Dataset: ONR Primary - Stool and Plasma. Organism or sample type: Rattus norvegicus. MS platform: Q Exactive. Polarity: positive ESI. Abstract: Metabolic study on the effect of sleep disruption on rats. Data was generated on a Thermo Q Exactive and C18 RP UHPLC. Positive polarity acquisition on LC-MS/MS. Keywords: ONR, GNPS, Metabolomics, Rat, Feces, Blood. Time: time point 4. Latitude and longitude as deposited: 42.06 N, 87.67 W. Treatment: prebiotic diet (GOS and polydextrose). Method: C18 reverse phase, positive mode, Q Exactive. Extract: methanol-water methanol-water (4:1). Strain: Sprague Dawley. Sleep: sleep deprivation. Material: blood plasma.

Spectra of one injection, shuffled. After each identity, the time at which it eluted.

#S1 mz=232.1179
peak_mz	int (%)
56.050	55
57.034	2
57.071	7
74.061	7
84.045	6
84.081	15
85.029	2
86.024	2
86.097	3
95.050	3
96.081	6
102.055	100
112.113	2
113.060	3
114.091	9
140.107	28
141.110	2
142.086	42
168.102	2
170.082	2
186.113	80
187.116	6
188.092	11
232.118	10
Ion C10H18NO5+, likely [M+H]+ of C10H17NO5; structure open. Class: Carboxylic acids and derivatives. Estimated probability 0.97. RT 0.5 min.
Fragment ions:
  56.050 C3H6N+
  57.071 C4H9+
  74.061 C3H8NO+
  84.045 C4H6NO+
  84.081 C5H10N+
  96.081 C6H10N+
  102.055 C4H8NO2+
  114.091 C6H12NO+
  140.107 C8H14NO+ (loss of C2H4O4)
  142.086 C7H12NO2+ (loss of C3H6O3)
  186.113 C9H16NO3+ (loss of CH2O2)
  188.092 C8H14NO4+ (loss of C2H4O)
  232.118 precursor

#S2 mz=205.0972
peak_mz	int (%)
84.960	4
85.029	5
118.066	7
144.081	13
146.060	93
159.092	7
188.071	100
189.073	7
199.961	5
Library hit: Tryptophan; C11H12N2O2; [M+H]+; c12ccccc1c(CC(N)C(=O)O)c[nH]2. Could also be O=C(O)CNCc1c[nH]c2ccccc12. Compound class: Organoheterocyclic compounds / Indoles and derivatives. RT 0.8 min.
Fragment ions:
  118.066 C8H8N+ (loss of C3H5NO2)
  144.081 C10H10N+ (loss of CH3NO2)
  146.060 C9H8NO+ (loss of C2H5NO)
  159.092 C10H11N2+ (loss of CH2O2)
  188.071 C11H10NO2+ (loss of NH3)

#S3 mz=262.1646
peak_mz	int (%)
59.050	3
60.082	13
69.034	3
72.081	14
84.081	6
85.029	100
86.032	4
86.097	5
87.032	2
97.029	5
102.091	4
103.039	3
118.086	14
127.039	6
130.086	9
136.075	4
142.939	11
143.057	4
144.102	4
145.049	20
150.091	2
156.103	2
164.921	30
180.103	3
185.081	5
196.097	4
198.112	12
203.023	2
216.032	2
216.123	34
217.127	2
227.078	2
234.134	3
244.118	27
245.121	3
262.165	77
CAR 5:0;O, C12H23NO5, [M+H]+; acylcarnitine by its class-specific fragments. RT 0.4 min.
Fragment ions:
  60.082 C3H10N+
  72.081 C4H10N+
  84.081 C5H10N+
  85.029 C4H5O2+
  86.097 C5H12N+
  97.029 C5H5O2+
  102.091 C5H12NO+
  118.086 C5H12NO2+
  127.039 C6H7O3+
  130.086 C6H12NO2+
  136.075 C8H10NO+
  144.102 C7H14NO2+
  145.049 C6H9O4+
  185.081 C9H13O4+ (loss of C3H11NO)
  198.112 C10H16NO3+ (loss of C2H8O2)
  216.123 C10H18NO4+ (loss of C2H6O)
  262.165 precursor

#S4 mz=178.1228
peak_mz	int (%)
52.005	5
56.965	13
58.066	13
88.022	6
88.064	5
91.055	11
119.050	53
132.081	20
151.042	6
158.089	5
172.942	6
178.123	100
Composition C11H16NO+; not identified further. Estimated probability 1.00. RT 0.9 min.
Possible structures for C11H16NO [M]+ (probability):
  trimethyl(phenacyl)azanium, C[N+](C)(C)CC(=O)c1ccccc1: 22%
  (2-formylphenyl)methyl-trimethylazanium, C[N+](C)(C)Cc1ccccc1C=O: 22%
  something else: 56%
Fragment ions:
  58.066 C3H8N+
  91.055 C7H7+ (loss of C4H9NO)
  119.050 C8H7O+ (loss of C3H9N)
  132.081 C9H10N+ (loss of C2H6O)
  178.123 precursor

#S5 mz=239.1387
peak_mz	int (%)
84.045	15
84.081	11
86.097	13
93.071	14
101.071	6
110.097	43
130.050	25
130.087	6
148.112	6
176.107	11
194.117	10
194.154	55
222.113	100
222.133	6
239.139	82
Composition C12H19N2O3+; not identified further. Class: Carboxylic acids and derivatives. Estimated probability 0.99. RT 0.4 min.
Fragment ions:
  84.045 C4H6NO+
  84.081 C5H10N+
  86.097 C5H12N+
  93.071 C7H9+
  101.071 C4H9N2O+
  110.097 C7H12N+
  130.050 C5H8NO3+
  130.087 C6H12NO2+
  148.112 C10H14N+ (loss of C2H5NO3)
  176.107 C11H14NO+ (loss of CH5NO2)
  194.117 C11H16NO2+ (loss of CH3NO)
  222.113 C12H16NO3+ (loss of NH3)
  239.139 precursor

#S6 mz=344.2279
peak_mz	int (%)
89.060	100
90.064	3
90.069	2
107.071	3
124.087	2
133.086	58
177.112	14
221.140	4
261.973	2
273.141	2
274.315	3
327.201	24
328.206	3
heptaethylene glycol, OCCOCCOCCOCCOCCOCCOCCO; C14H30O8, [M+NH4]+. No standard was run. Estimated probability 0.96. RT 2.2 min.
Possible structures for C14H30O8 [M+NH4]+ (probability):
  heptaethylene glycol, OCCOCCOCCOCCOCCOCCOCCO: 96%
  something else: 4%
Fragment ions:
  89.060 C4H9O2+ (piece *CCOCCO)
  133.086 C6H13O3+ (piece *CCOCCOCCO)
  177.112 C8H17O4+ (piece *CCOCCOCCOCCO)

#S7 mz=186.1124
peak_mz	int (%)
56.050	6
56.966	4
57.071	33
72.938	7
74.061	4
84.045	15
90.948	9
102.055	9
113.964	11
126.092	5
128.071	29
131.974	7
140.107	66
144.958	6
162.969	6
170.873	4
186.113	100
Composition C9H16NO3+; not identified further. Estimated probability 0.99. RT 0.5 min.
Fragment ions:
  56.050 C3H6N+
  57.071 C4H9+
  74.061 C3H8NO+
  84.045 C4H6NO+
  102.055 C4H8NO2+ (loss of C5H8O)
  126.092 C7H12NO+ (loss of C2H4O2)
  128.071 C6H10NO2+ (loss of C3H6O)
  140.107 C8H14NO+ (loss of CH2O2)
  186.113 precursor

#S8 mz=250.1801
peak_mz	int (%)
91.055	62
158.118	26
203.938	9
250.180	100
Ion C15H24NO2+, likely [M+H]+ of C15H23NO2; structure open. Estimated probability 0.91. RT 2.2 min.
Possible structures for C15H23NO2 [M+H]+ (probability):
  1-phenylmethoxy-3-piperidin-1-ylpropan-2-ol, OC(COCc1ccccc1)CN1CCCCC1: 22%
  [1-(2-phenylmethoxyethyl)piperidin-4-yl]methanol, OCC1CCN(CCOCc2ccccc2)CC1: 6%
  O=C(CCCCCCCO)NCc1ccccc1 (in silico): 3%
  something else: 69%
Fragment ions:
  91.055 C7H7+
  158.118 C8H16NO2+ (loss of C7H8)
  250.180 precursor

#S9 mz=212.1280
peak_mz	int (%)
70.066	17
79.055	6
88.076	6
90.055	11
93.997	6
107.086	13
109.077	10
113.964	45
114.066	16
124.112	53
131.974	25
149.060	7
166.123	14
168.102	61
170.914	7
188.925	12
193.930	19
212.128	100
Composition C11H18NO3+; not identified further. Estimated probability 0.95. RT 0.5 min.
Fragment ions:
  70.066 C4H8N+
  79.055 C6H7+
  88.076 C4H10NO+
  90.055 C3H8NO2+
  107.086 C8H11+
  124.112 C8H14N+ (loss of C3H4O3)
  149.060 C9H9O2+ (loss of C2H9NO)
  166.123 C10H16NO+ (loss of CH2O2)
  168.102 C9H14NO2+ (loss of C2H4O)
  212.128 precursor

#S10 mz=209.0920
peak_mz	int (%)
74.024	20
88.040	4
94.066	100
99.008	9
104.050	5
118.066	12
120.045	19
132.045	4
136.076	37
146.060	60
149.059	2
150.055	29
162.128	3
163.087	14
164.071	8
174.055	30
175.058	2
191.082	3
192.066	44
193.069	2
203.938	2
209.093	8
Neutral formula C10H12N2O3 ([M+H]+); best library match Kynurenine, SMILES Nc1ccccc1C(=O)CC(N)C(=O)O. Class: Organic oxygen compounds / Organooxygen compounds. RT 0.5 min.
Fragment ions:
  74.024 C2H4NO2+
  88.040 C3H6NO2+
  94.066 C6H8N+ (piece *c1ccccc1N)
  99.008 C4H3O3+
  104.050 C7H6N+
  118.066 C8H8N+ (loss of C2H5NO3)
  120.045 C7H6NO+ (piece *C(=O)c1ccccc1N)
  132.045 C8H6NO+ (loss of C2H7NO2)
  136.076 C8H10NO+ (piece *CC(=O)c1ccccc1N)
  146.060 C9H8NO+ (loss of CH5NO2)
  150.055 C8H8NO2+ (loss of C2H5NO)
  163.087 C9H11N2O+ (loss of CH2O2)
  164.071 C9H10NO2+ (loss of CH3NO)
  174.055 C10H8NO2+ (loss of H2O + NH3)
  192.066 C10H10NO3+ (loss of NH3)
  209.093 precursor

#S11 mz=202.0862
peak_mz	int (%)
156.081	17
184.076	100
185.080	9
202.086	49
Formula only (level 4): C12H11NO2, [M+H]+. RT 0.8 min.
Fragment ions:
  156.081 C11H10N+ (loss of CH2O2)
  184.076 C12H10NO+ (loss of H2O)
  202.086 precursor

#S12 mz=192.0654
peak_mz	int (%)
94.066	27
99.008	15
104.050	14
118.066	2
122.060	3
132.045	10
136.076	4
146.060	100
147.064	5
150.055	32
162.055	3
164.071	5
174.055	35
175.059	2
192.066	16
Composition C10H10NO3+; not identified further. Possibly formed in the source. Estimated probability 1.00. RT 0.5 min.
Fragment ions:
  94.066 C6H8N+ (loss of C4H2O3)
  99.008 C4H3O3+ (loss of C6H7N)
  104.050 C7H6N+ (loss of C3H4O3)
  132.045 C8H6NO+ (loss of C2H4O2)
  146.060 C9H8NO+ (loss of CH2O2)
  150.055 C8H8NO2+ (loss of C2H2O)
  164.071 C9H10NO2+ (loss of CO)
  174.055 C10H8NO2+ (loss of H2O)
  192.066 precursor

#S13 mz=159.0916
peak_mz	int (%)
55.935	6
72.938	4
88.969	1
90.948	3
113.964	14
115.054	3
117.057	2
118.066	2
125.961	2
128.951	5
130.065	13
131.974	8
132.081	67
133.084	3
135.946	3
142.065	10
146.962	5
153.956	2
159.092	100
Composition C10H11N2+; not identified further. Estimated probability 0.96. RT 0.9 min.
Fragment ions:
  130.065 C9H8N+ (loss of CH3N)
  132.081 C9H10N+ (loss of HCN)
  142.065 C10H8N+ (loss of NH3)
  159.092 precursor

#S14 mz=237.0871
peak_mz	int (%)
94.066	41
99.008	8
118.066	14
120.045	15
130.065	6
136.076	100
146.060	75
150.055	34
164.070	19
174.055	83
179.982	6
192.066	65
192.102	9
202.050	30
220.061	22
[M+H]+ of Formylkynurenine (C11H12N2O4); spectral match. NC(CC(=O)c1ccccc1NC=O)C(=O)O. RT 0.5 min.
Fragment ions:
  94.066 C6H8N+
  99.008 C4H3O3+
  118.066 C8H8N+
  120.045 C7H6NO+ (piece *c1ccccc1NC=O)
  130.065 C9H8N+
  136.076 C8H10NO+
  146.060 C9H8NO+ (loss of C2H5NO3)
  150.055 C8H8NO2+ (piece *C(=O)c1ccccc1NC=O)
  164.070 C9H10NO2+ (piece *CC(=O)c1ccccc1NC=O)
  174.055 C10H8NO2+ (loss of CH5NO2)
  192.066 C10H10NO3+ (loss of CH3NO)
  202.050 C11H8NO3+ (loss of H2O + NH3)
  220.061 C11H10NO4+ (loss of NH3)

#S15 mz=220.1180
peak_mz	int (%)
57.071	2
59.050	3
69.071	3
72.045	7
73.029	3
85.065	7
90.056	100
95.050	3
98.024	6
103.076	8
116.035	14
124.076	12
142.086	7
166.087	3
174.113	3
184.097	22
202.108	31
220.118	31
Putatively pantothenic acid (C9H17NO5, [M+H]+): CC(C)(CO)C(O)C(=O)NCCC(=O)O No standard was run, so an isomer is possible. Compound class: Organic oxygen compounds / Organooxygen compounds. RT 0.5 min.
Fragment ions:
  57.071 C4H9+
  59.050 C3H7O+
  69.071 C5H9+
  72.045 C3H6NO+
  73.029 C3H5O2+
  85.065 C5H9O+
  90.056 C3H8NO2+
  95.050 C6H7O+
  98.024 C4H4NO2+
  103.076 C5H11O2+ (piece *C(O)C(C)(C)CO)
  116.035 C4H6NO3+ (piece *C(=O)NCCC(=O)O)
  124.076 C7H10NO+ (loss of C2H8O4)
  142.086 C7H12NO2+ (loss of C2H6O3)
  166.087 C9H12NO2+ (loss of 3 H2O)
  174.113 C8H16NO3+ (loss of CH2O2)
  184.097 C9H14NO3+ (loss of 2 H2O)
  202.108 C9H16NO4+ (loss of H2O)
  220.118 precursor

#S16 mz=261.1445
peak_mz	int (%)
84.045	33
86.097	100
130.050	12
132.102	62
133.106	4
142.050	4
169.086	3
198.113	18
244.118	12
gamma-Glutamylleucine, C11H20N2O5, [M+H]+, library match (level 2). SMILES CC(C)CC(NC(=O)CCC(N)C(=O)O)C(=O)O Isomers are not excluded. Compound class: Organic acids and derivatives > Carboxylic acids and derivatives. RT 1.0 min.
Fragment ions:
  84.045 C4H6NO+
  86.097 C5H12N+
  130.050 C5H8NO3+
  132.102 C6H14NO2+
  142.050 C6H8NO3+
  169.086 C9H13O3+ (loss of C2H8N2O2)
  198.113 C10H16NO3+ (loss of CH5NO2)
  244.118 C11H18NO5+ (loss of NH3)

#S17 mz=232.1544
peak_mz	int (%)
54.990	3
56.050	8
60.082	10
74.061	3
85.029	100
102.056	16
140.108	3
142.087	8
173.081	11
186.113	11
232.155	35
Fragments are those of a acylcarnitine. Mass fits CAR 4:0, C11H21NO4, as [M+H]+. The spectrum gives chain length, not branching or attachment site. RT 0.6 min.
Fragment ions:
  56.050 C3H6N+
  60.082 C3H10N+
  85.029 C4H5O2+
  102.056 C4H8NO2+
  142.087 C7H12NO2+ (loss of C4H10O2)
  173.081 C8H13O4+ (loss of C3H9N)
  186.113 C9H16NO3+ (loss of C2H6O)
  232.155 precursor
